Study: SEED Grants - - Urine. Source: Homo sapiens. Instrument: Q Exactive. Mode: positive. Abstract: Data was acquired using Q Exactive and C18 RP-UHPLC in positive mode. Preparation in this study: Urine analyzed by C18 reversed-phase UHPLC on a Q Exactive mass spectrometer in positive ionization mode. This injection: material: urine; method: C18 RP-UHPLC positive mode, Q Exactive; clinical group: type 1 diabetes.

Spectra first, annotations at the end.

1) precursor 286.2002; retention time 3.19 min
286.200	428	C15H28NO4+ precursor
227.128	200	C12H19O4+ loss of C3H9N
207.101	33
143.106	28
130.065	25
125.096	73	C8H13O+
97.101	142	C7H13+
86.032	21
85.028	999	C4H5O2+
60.081	70	C3H10N+
2) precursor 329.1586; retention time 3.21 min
311.148	360	C16H23O6+ loss of H2O
293.137	360	C16H21O5+ loss of 2 H2O
265.143	500	C15H21O4+ loss of CH2O2 + H2O
247.133	266	C15H19O3+ loss of CH6O4
153.127	574	C10H17O+
135.117	999	C10H15+
107.085	971	C8H11+
95.085	262	C7H11+
93.070	516	C7H9+
81.070	425	C6H9+
3) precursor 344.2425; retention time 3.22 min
344.243	420	C18H34NO5+ precursor
267.123	60
207.101	77
165.127	72	C11H17O+
147.117	79	C11H15+
123.117	201	C9H15+
95.085	102	C7H11+
85.028	999	C4H5O2+
81.070	177	C6H9+
60.081	197	C3H10N+
4) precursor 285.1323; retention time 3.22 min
267.122	210	C14H19O5+ loss of H2O
249.112	281	C14H17O4+ loss of 2 H2O
211.060	183	C10H11O5+ loss of C4H10O
207.101	999	C12H15O3+ loss of C2H6O3
203.106	206	C13H15O2+ loss of CH6O4
167.070	286	C9H11O3+
165.055	489	C9H9O3+
153.054	159	C8H9O3+
149.096	170	C10H13O+
85.028	652	C4H5O2+
5) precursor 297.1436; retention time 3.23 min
168.102	208	C9H14NO2+
151.075	682	C9H11O2+
147.076	84	C5H11N2O3+
130.050	540	C5H8NO3+
129.066	115	C5H9N2O2+
123.080	999	C8H11O+
85.028	59	C4H5O2+
84.044	196	C4H6NO+
71.049	64	C4H7O+
61.040	99
6) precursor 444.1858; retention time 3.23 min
251.127	361	C14H19O4+
234.120	73
233.117	999	C14H17O3+
215.107	135	C14H15O2+
207.102	34
189.091	92	C12H13O2+
141.018	143	C6H5O4+
137.060	579	C8H9O2+
97.065	49	C6H9O+
85.028	45	C4H5O2+
7) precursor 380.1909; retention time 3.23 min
187.133	86	C10H19O3+
170.126	57
169.122	999	C10H17O2+
151.112	65	C10H15O+
141.127	649	C9H17O+
141.018	27
133.101	73	C10H13+
123.117	32
109.101	111	C8H13+
107.085	28
8) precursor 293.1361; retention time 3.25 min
293.138	999	C16H21O5+ precursor
275.127	391	C16H19O4+ loss of H2O
203.070	378	C12H11O3+ loss of C4H10O2
145.101	321	C11H13+
133.101	333	C10H13+
119.085	332	C9H11+
107.085	358	C8H11+
105.070	492	C8H9+
93.070	397	C7H9+
85.028	470	C4H5O2+
9) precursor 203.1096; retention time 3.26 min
143.107	91	C8H15O2+ loss of C2H4S
125.096	559	C8H13O+ loss of C2H6OS
107.085	164	C8H11+ loss of C2H8O2S
97.101	999	C7H13+
83.086	417	C6H11+
81.070	111	C6H9+
69.070	82	C5H9+
67.054	95	C5H7+
61.011	315	C2H5S+
55.055	468	C4H7+
10) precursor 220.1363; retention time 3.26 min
203.110	803	C10H19O2S+ loss of NH3
143.107	274	C8H15O2+ loss of C2H7NS
125.096	999	C8H13O+ loss of C2H9NOS
115.057	70	C6H11S+
107.085	99	C8H11+
97.101	723	C7H13+
83.086	226	C6H11+
81.070	57	C6H9+
61.011	221	C2H5S+
55.055	156	C4H7+
11) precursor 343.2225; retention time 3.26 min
343.222	999	C17H31N2O5+ precursor
284.149	35	C14H22NO5+ loss of C3H9N
200.128	51	C10H18NO3+
144.102	87	C7H14NO2+
140.107	46
112.112	50
112.039	43	C5H6NO2+
103.039	63
85.028	903	C4H5O2+
60.081	159	C3H10N+
12) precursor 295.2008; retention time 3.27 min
295.201	330	C16H27N2O3+ precursor
249.196	265	C15H25N2O+ loss of CH2O2
235.096	55
166.122	195	C10H16NO+
151.075	39
149.096	29
133.065	59	C9H9O+
86.096	30
85.028	298	C4H5O2+
84.081	999	C5H10N+
13) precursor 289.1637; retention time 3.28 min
271.153	200	C14H23O5+ loss of H2O
253.143	185	C14H21O4+ loss of 2 H2O
235.133	147	C14H19O3+ loss of 3 H2O
217.122	94	C14H17O2+ loss of H8O4
211.133	999	C12H19O3+ loss of C2H6O3
193.122	367	C12H17O2+ loss of C2H8O4
175.112	98	C12H15O+
147.117	87	C11H15+
83.086	91	C6H11+
81.034	86	C5H5O+
14) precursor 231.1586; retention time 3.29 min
149.132	999	C11H17+ loss of CH6O4
135.117	171	C10H15+ loss of C2H8O4
121.101	233	C9H13+
107.085	406	C8H11+
99.080	234	C6H11O+
93.070	615	C7H9+
81.070	320	C6H9+
79.054	282	C6H7+
71.086	221	C5H11+
67.054	218	C5H7+
15) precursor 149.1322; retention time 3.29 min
149.132	999	C11H17+ precursor
121.101	250	C9H13+ loss of C2H4
107.085	536	C8H11+ loss of C3H6
95.085	65	C7H11+ loss of C4H6
93.070	613	C7H9+ loss of C4H8
86.060	232
81.070	409	C6H9+ loss of C5H8
79.054	315	C6H7+ loss of C5H10
69.070	90	C5H9+ loss of C6H8
67.055	134	C5H7+ loss of C6H10
16) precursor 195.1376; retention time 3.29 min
177.127	347	C12H17O+ loss of H2O
149.132	634	C11H17+ loss of CH2O2
135.117	904	C10H15+ loss of C2H4O2
135.080	245	C9H11O+ loss of C3H8O
107.085	507	C8H11+ loss of C4H8O2
95.085	229	C7H11+
93.070	999	C7H9+
81.070	414	C6H9+
79.054	411	C6H7+
67.054	215	C5H7+
17) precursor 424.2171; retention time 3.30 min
231.159	146	C12H23O4+
213.148	243	C12H21O3+
195.138	307	C12H19O2+
177.127	181	C12H17O+
167.143	117	C11H19O+
149.132	999	C11H17+
107.085	100	C8H11+
99.080	88	C6H11O+
93.070	143	C7H9+
81.070	95	C6H9+
18) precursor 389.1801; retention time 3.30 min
195.138	169	C12H19O2+
177.127	148	C12H17O+
167.143	101	C11H19O+
149.132	999	C11H17+
135.117	137	C10H15+
121.101	108	C9H13+
107.085	150	C8H11+
99.080	139	C6H11O+
93.070	222	C7H9+
81.070	131	C6H9+
19) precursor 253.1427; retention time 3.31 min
253.142	249	C14H21O4+ precursor
235.133	999	C14H19O3+ loss of H2O
217.122	440	C14H17O2+ loss of 2 H2O
207.138	182	C13H19O2+ loss of CH2O2
193.122	269	C12H17O2+ loss of C2H4O2
189.127	385	C13H17O+ loss of CH2O2 + H2O
175.112	374	C12H15O+ loss of C2H6O3
137.060	322	C8H9O2+
135.080	261	C9H11O+
69.070	545	C5H9+
20) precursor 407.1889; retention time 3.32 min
195.138	367	C12H19O2+
177.127	221	C12H17O+
153.127	548	C10H17O+
149.132	999	C11H17+
141.018	517	C6H5O4+
135.117	839	C10H15+
107.085	377	C8H11+
93.070	309	C7H9+
81.070	175	C6H9+
61.040	363

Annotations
1 (286.2002): The ion is C15H28NO4+. Class: Fatty Acyls.
2 (329.1586): The ion is C16H25O7+.
3 (344.2425): acylcarnitine; CAR 11:1;O; C18H33NO5; [M+H]+.
4 (285.1323): C14H21O6+; most likely C14H20O6 as [M+H]+. No structure assigned.
Candidates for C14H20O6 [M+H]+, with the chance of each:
Cc1c(CCCC(C)O)oc(CCC(=O)O)c1C(=O)O 0.21
not listed 0.79
5 (297.1436): Level 3: related to the [M+H]+ ion of a known compound, CC=CC=CC(=O)NC(CCC(N)=O)C(=O)O, with +C3H4O (+56.0262 Da). (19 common, 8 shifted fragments) That gives C14H20N2O5 ([M+H]+). Treat the relationship as a lead only.
6 (444.1858): C20H30NO10+; most likely C20H26O10 as [M+NH4]+. No structure assigned. Class: Organooxygen compounds.
Candidates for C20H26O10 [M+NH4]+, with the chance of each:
delta-CEHC glucuronide, Cc1cc(OC2OC(C(=O)O)C(O)C(O)C2O)cc2c1OC(C)(CCC(=O)O)CC2 0.14
not listed 0.86
7 (380.1909): C16H30NO9+; most likely C16H26O9 as [M+NH4]+. No structure assigned.
8 (293.1361): Tentative composition C16H21O5+. Co-elutes with 2, which gives this ion as a fragment: possibly formed in the source.
9 (203.1096): The ion is C10H19O2S+.
10 (220.1363): The ion is C10H22NO2S+. Class: Lactones.
11 (343.2225): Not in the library, but it fragments like CAR 8:1 offset by +57.0215 = +C2H3NO. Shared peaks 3, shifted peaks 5. Likely C17H30N2O5, observed as [M+H]+. Treat the relationship as a lead only.
12 (295.2008): The ion is C16H27N2O3+.
13 (289.1637): C14H25O6+; most likely C14H24O6 as [M+H]+. No structure assigned.
14 (231.1586): The ion is C12H23O4+. Class: Fatty Acyls.
15 (149.1322): The ion is C11H17+.
16 (195.1376): The ion is C12H19O2+.
17 (424.2171): C18H34NO10+; most likely C18H30O10 as [M+NH4]+. No structure assigned.
18 (389.1801): The ion is C18H29O9+.
19 (253.1427): The ion is C14H21O4+. Co-elutes with 13, which gives this ion as a fragment: possibly formed in the source.
20 (407.1889): C18H31O10+; most likely C18H30O10 as [M+H]+. No structure assigned.
